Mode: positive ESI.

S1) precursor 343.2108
main peaks, >15%: m/z 185.1167 [C10H17O3+] / 325.1999 [C18H29O5+ (H2O lost)] / 307.1895 [C18H27O4+ (2 H2O lost)] / 289.1790 [C18H25O3+ (3 H2O lost)] / 235.1321 / 253.1412 / 139.1114 [C9H15O+] / 139.0750 [C8H11O2+] / 251.1636 [C15H23O3+ (C3H8O3 lost)]
other peaks, <15%: m/z 233.1528 [C15H21O2+]
Composition C18H31O6+; not identified further. It comes off at 9.5 min.

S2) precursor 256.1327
main peaks, >15%: m/z 105.0336 [C7H5O+] / 256.1324 [C16H18NO2+ (precursor)] / 117.0698 [C9H9+] / 134.0962 [C9H12N+] / 91.0545 [C7H7+] / 238.1224 [C16H16NO+ (H2O lost)]
other peaks, <15%: m/z 239.1076 / 239.1476 / 68.0547 / 89.0596
C16H18NO2+; most likely C16H17NO2 as [M+H]+. No structure assigned. It comes off at 9.7 min.
Structure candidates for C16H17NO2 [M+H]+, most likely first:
N-Benzoyl-L-phenylalaninol, O=C(NC(CO)Cc1ccccc1)c1ccccc1: 42%
not listed: 58%

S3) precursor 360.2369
main peaks, >15%: m/z 325.2000 [C18H29O5+ (H2O + NH3 lost)] / 343.2103 [C18H31O6+ (NH3 lost)] / 185.1168 [C10H17O3+] / 307.1896 [C18H27O4+ (2 H2O + NH3 lost)] / 289.1791 [C18H25O3+ (H9NO3 lost)] / 157.0854 [C8H13O3+]
other peaks, <15%: m/z 139.0749 [C8H11O2+] / 235.1321 / 233.1530 [C15H21O2+] / 251.1635 [C15H23O3+]
C18H34NO6+; most likely C18H30O6 as [M+NH4]+. No structure assigned. It comes off at 9.5 min.

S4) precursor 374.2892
main peaks, >15%: m/z 374.2890 [C20H40NO5+ (precursor)] / 356.2785 [C20H38NO4+ (H2O lost)]
other peaks, <15%: m/z 104.0707 [C4H10NO2+] / 86.0603 [C4H8NO+] / 235.2051 / 295.2265 [C18H31O3+ (C2H9NO2 lost)] / 338.2672 / 68.1008 / 217.1950 / 69.0701
C20H40NO5+; most likely C20H39NO5 as [M+H]+. No structure assigned. It comes off at 9.6 min.
Structure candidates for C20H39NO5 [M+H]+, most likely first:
O=C(O)CCCNC(=O)CCCCCCCC(O)CCCCCCCO (in silico): 11%
O=C(O)CCCNC(=O)CCCCCCCCC(O)CCCCCCO (in silico): 3%
not listed: 86%

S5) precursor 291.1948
main peaks, >15%: m/z 125.0960 [C8H13O+] / 291.1944 [C18H27O3+ (precursor)]
other peaks, <15%: m/z 273.1840 [C18H25O2+ (H2O lost)] / 245.0372 / 81.0702 [C6H9+] / 234.0215 / 69.0339
Composition C18H27O3+; not identified further. It comes off at 9.6 min.

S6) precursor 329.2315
main peaks, >15%: m/z 185.1168 [C10H17O3+] / 293.2101 [C18H29O3+ (2 H2O lost)] / 275.1997 [C18H27O2+ (3 H2O lost)] / 203.1275 [C10H19O4+] / 264.8725 / 139.1114 [C9H15O+] / 71.0496 [C4H7O+] / 109.1011 [C8H13+] / 282.8828 / 329.2323 [C18H33O5+ (precursor)]
Composition C18H33O5+; not identified further. It comes off at 9.5 min.

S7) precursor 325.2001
main peaks, >15%: m/z 325.1998 [C18H29O5+ (precursor)] / 137.0958 [C9H13O+] / 139.0750 [C8H11O2+] / 289.1787 [C18H25O3+ (2 H2O lost)] / 307.1896 [C18H27O4+ (H2O lost)] / 189.1116 [C9H17O4+]
other peaks, <15%: m/z 125.0959 [C8H13O+] / 121.0647 [C8H9O+] / 95.0493 [C6H7O+] / 157.0856 [C8H13O3+]
Composition C18H29O5+; not identified further. It comes off at 9.6 min.

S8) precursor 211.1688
main peaks, >15%: m/z 135.1165 [C10H15+ (C3H8O2 lost)] / 109.1012 [C8H13+] / 193.1582 [C13H21O+ (H2O lost)] / 175.1476 [C13H19+ (2 H2O lost)] / 119.0855 / 95.0857 [C7H11+] / 137.0957 [C9H13O+ (C4H10O lost)] / 107.0855 [C8H11+] / 133.1010 [C10H13+ (C3H10O2 lost)] / 151.1478 [C11H19+ (C2H4O2 lost)]
Composition C13H23O2+; not identified further. It comes off at 9.3 min.

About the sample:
Source: Solanum asperum
Instrument: Q Exactive Plus
Preparation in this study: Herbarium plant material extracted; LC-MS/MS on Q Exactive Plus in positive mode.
This injection: method: positive mode, Q Exactive Plus; material: herbarium plant specimen
Data set: RFA Herbarium Solanum samples 2018
